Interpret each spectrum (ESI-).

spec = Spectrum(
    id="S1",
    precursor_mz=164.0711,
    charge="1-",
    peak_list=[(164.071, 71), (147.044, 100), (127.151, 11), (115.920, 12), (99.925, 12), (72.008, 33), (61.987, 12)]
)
The ion is C9H10NO2-. Class: Carboxylic acids and derivatives. Confidence 1.00. RT = 3.7 min CE 57.
Peak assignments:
  72.008 = C2H2NO2- loss of C7H8
  147.044 = C9H7O2- loss of NH3
  164.071 = precursor

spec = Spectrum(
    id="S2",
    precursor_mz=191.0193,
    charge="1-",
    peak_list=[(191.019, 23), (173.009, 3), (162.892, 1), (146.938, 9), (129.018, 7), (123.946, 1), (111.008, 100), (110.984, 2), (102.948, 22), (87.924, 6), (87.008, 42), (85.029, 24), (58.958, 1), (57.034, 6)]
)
[M-H]- of Citric acid (C6H8O7); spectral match. O=C(O)CC(O)(CC(=O)O)C(=O)O. Belongs to Carboxylic acids and derivatives. RT = 3.7 min CE 57.
Peak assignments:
  57.034 = C3H5O- loss of C3H2O6
  85.029 = C4H5O2- loss of C2H2O5
  87.008 = C3H3O3- loss of C3H4O4
  111.008 = C5H3O3- loss of CH4O4
  129.018 = C5H5O4- loss of CH2O3
  173.009 = C6H5O6- loss of H2O
  191.019 = precursor

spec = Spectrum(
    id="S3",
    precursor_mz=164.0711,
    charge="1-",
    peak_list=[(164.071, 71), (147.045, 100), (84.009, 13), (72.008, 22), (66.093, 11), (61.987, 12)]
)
The ion is C9H10NO2-. Class: Carboxylic acids and derivatives. Confidence 0.98. RT = 3.6 min CE 57.
Peak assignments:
  72.008 = C2H2NO2- loss of C7H8
  84.009 = C3H2NO2- loss of C6H8
  147.045 = C9H7O2- loss of NH3
  164.071 = precursor

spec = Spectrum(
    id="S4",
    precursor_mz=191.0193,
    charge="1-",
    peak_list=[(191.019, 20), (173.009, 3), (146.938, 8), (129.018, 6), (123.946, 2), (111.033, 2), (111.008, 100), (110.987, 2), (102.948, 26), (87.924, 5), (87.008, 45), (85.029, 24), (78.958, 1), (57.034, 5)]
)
Neutral formula C6H8O7 ([M-H]-); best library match Citric acid, SMILES O=C(O)CC(O)(CC(=O)O)C(=O)O. Class: Organic acids and derivatives > Carboxylic acids and derivatives. RT = 3.6 min CE 57.
Peak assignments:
  57.034 = C3H5O- loss of C3H2O6
  85.029 = C4H5O2- loss of C2H2O5
  87.008 = C3H3O3- loss of C3H4O4
  111.008 = C5H3O3- loss of CH4O4
  129.018 = C5H5O4- loss of CH2O3
  173.009 = C6H5O6- loss of H2O
  191.019 = precursor

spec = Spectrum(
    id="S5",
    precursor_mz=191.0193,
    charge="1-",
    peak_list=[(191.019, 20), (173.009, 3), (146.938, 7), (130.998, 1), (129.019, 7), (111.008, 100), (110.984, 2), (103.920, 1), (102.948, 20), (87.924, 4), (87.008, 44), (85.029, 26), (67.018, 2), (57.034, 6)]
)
Level 2: Citric acid | C6H8O7 | [M-H]- | O=C(O)CC(O)(CC(=O)O)C(=O)O. Class: Organic acids and derivatives > Carboxylic acids and derivatives. RT = 3.8 min CE 57.
Peak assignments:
  57.034 = C3H5O- loss of C3H2O6
  85.029 = C4H5O2- loss of C2H2O5
  87.008 = C3H3O3- loss of C3H4O4
  111.008 = C5H3O3- loss of CH4O4
  129.019 = C5H5O4- loss of CH2O3
  173.009 = C6H5O6- loss of H2O
  191.019 = precursor

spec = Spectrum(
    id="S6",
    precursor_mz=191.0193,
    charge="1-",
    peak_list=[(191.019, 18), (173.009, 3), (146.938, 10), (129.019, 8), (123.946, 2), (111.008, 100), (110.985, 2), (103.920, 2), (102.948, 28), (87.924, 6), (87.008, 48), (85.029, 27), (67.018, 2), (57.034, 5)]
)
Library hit: Citric acid; C6H8O7; [M-H]-; O=C(O)CC(O)(CC(=O)O)C(=O)O. Compound class: Carboxylic acids and derivatives. RT = 3.6 min CE 57.
Peak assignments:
  57.034 = C3H5O- loss of C3H2O6
  85.029 = C4H5O2- loss of C2H2O5
  87.008 = C3H3O3- loss of C3H4O4
  111.008 = C5H3O3- loss of CH4O4
  129.019 = C5H5O4- loss of CH2O3
  173.009 = C6H5O6- loss of H2O
  191.019 = precursor

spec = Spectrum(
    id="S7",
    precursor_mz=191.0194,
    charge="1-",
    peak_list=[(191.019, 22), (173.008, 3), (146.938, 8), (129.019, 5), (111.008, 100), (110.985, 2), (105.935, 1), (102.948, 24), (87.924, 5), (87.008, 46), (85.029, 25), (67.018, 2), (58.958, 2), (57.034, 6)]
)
C6H8O7, seen as [M-H]-. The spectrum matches Citric acid, OC(=O)CC(O)(CC(=O)O)C(=O)O (MSI level 2). Belongs to Carboxylic acids and derivatives. RT = 3.5 min CE 57.
Peak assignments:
  57.034 = C3H5O- loss of C3H2O6
  85.029 = C4H5O2- loss of C2H2O5
  87.008 = C3H3O3- loss of C3H4O4
  111.008 = C5H3O3- loss of CH4O4
  129.019 = C5H5O4- loss of CH2O3
  173.008 = C6H5O6- loss of H2O
  191.019 = precursor

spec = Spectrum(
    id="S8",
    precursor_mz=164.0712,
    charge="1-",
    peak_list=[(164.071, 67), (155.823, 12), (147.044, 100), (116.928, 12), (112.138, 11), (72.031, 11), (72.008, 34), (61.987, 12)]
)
The ion is C9H10NO2-. Class: Carboxylic acids and derivatives. Confidence 0.98. RT = 3.6 min CE 57.
Peak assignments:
  72.008 = C2H2NO2- loss of C7H8
  147.044 = C9H7O2- loss of NH3
  164.071 = precursor

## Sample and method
Instrument: Thermo Q Exactive HF hybrid Orbitrap
Study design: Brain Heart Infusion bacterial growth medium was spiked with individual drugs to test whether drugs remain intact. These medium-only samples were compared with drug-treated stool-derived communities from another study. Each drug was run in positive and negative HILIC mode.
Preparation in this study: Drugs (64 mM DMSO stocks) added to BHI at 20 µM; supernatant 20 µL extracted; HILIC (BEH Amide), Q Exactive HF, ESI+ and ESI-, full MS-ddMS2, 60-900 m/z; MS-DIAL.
Run type: pooled QC
Run details: material: Media; factor: Pool; sample source: bacterial growth media
Title: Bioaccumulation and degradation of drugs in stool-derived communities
